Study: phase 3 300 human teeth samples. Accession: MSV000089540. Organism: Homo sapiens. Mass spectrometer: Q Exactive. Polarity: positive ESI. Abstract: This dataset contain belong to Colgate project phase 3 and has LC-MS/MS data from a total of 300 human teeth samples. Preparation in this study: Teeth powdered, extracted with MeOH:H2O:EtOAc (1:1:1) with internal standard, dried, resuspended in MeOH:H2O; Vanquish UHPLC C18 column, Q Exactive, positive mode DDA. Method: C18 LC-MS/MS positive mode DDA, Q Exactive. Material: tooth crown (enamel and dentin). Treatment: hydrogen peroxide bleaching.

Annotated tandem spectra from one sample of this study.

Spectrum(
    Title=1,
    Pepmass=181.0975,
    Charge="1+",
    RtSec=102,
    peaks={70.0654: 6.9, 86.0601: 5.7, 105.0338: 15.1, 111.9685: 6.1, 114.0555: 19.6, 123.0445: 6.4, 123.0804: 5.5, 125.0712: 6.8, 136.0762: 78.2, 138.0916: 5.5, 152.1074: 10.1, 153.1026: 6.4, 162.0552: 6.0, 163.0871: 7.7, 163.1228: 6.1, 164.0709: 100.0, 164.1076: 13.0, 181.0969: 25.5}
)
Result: Peaks explained: 164.0709 C9H10NO2+, 136.0762 C8H10NO+, 114.0555 C5H8NO2+, 105.0338 C7H5O+. The ion is C9H13N2O2+. Estimated probability 1.00.

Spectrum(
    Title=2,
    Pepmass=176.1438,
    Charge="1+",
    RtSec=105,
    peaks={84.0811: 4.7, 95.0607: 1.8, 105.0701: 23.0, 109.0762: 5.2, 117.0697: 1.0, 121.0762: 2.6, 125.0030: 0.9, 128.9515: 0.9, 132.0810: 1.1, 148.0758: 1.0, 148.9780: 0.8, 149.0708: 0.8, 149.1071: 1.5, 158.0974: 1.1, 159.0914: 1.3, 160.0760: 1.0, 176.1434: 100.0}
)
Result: Assigned ions: 132.0810 C9H10N+, 117.0697 C9H9+, 105.0701 C8H9+, 84.0811 C5H10N+. The ion is C12H18N+. Estimated probability 1.00.

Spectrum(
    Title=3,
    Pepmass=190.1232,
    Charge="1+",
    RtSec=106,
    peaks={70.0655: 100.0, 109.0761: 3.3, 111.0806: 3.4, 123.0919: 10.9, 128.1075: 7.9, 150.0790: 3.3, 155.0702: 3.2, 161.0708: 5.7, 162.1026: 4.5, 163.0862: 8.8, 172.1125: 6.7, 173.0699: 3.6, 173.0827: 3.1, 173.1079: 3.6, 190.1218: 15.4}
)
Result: Main product ions: 172.1125 C12H14N+, 70.0655 C4H8N+. The ion is C12H16NO+. Estimated probability 0.92.

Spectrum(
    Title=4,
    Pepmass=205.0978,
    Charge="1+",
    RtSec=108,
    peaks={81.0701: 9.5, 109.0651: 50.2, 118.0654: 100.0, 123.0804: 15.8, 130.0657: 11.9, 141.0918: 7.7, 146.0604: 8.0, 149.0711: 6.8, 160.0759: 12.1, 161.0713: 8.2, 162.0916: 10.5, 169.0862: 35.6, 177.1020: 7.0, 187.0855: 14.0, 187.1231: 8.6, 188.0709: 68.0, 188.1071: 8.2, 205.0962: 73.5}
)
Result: The ion is C11H13N2O2+. Estimated probability 1.00.

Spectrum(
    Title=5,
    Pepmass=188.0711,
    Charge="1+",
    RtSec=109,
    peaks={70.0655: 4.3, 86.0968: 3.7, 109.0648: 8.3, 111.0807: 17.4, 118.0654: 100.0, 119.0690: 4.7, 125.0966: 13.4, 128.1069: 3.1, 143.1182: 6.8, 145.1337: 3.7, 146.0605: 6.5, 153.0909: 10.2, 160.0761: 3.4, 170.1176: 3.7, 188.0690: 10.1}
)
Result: The ion is C11H10NO2+. Estimated probability 0.93.

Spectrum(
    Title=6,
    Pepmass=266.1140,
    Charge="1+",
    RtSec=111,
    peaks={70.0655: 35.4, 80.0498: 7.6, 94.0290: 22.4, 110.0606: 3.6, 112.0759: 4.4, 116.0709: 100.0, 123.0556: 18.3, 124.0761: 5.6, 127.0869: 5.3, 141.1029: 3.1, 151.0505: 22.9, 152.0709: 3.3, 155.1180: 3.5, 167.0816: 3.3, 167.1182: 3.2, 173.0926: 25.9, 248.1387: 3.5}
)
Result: Likely formula C12H15N3O4 ([M+H]+, ion C12H16N3O4+). Likely class: Carboxylic acids and derivatives. Estimated probability 0.96.
Chance of each structure for C12H15N3O4 [M+H]+: O=C(NCC(=O)N1CCCC1C(=O)O)c1ccc[nH]1 (in silico) 21%; none of these 79%

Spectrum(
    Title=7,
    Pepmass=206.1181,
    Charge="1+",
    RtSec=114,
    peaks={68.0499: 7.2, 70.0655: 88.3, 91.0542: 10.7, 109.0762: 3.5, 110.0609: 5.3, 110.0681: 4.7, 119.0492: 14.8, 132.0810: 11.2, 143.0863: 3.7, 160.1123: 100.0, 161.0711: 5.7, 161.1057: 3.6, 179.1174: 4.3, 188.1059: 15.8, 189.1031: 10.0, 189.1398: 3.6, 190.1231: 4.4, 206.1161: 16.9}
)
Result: Likely formula C12H15NO2 ([M+H]+, ion C12H16NO2+). Estimated probability 0.96.
Chance of each structure for C12H15NO2 [M+H]+: (3-methylphenyl) pyrrolidine-2-carboxylate, Cc1cccc(OC(=O)C2CCCN2)c1 5%; O=C(C1CCCN1)C(O)c1ccccc1 (in silico) 5%; none of these 90%

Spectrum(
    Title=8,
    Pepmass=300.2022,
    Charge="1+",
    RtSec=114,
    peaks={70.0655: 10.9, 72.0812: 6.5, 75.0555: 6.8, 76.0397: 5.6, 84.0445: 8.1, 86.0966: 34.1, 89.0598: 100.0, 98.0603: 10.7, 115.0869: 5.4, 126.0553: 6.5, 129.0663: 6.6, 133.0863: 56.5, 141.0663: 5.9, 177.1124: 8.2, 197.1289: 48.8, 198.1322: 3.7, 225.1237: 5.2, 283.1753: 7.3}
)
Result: The ion is C12H30NO7+. Estimated probability 1.00.

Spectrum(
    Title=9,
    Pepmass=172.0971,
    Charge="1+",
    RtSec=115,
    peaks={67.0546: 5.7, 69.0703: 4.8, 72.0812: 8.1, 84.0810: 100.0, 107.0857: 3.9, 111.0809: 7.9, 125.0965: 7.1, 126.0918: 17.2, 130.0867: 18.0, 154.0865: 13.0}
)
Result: Main product ions: 154.0865 C8H12NO2+, 130.0867 C6H12NO2+, 126.0918 C7H12NO+, 84.0810 C5H10N+. Likely formula C8H13NO3 ([M+H]+, ion C8H14NO3+). Likely class: Carboxylic acids and derivatives. Estimated probability 0.97.

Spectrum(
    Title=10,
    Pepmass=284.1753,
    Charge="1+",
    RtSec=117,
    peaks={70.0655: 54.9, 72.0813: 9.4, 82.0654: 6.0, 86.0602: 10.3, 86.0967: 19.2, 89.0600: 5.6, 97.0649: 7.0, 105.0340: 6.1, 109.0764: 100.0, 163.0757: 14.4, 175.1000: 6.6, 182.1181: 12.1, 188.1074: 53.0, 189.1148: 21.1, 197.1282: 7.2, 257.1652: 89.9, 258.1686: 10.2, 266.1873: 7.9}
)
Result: Fragments: 257.1652 C16H21N2O+, 109.0764 C6H9N2+, 70.0655 C4H8N+. The ion is C17H22N3O+. Estimated probability 0.96.

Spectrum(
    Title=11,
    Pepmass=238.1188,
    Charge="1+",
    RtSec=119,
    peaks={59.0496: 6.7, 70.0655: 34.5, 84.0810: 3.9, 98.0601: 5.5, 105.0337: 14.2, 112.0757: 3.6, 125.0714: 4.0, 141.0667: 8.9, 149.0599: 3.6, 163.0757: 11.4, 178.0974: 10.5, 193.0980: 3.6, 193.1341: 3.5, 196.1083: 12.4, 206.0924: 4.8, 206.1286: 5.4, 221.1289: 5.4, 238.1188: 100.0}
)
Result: Fragments: 196.1083 C9H14N3O2+, 178.0974 C9H12N3O+, 163.0757 C10H11O2+, 141.0667 C6H9N2O2+, 105.0337 C7H5O+, 70.0655 C4H8N+. The ion is C11H16N3O3+. Estimated probability 0.97.

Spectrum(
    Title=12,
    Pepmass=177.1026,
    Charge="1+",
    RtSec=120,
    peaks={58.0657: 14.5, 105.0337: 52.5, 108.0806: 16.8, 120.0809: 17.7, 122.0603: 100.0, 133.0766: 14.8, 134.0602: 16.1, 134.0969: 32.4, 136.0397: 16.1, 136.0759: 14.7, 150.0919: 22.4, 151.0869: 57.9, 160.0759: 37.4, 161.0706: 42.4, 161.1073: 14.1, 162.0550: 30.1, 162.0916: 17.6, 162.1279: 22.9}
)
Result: Ion formula probably C10H13N2O+. Estimated probability 0.72.
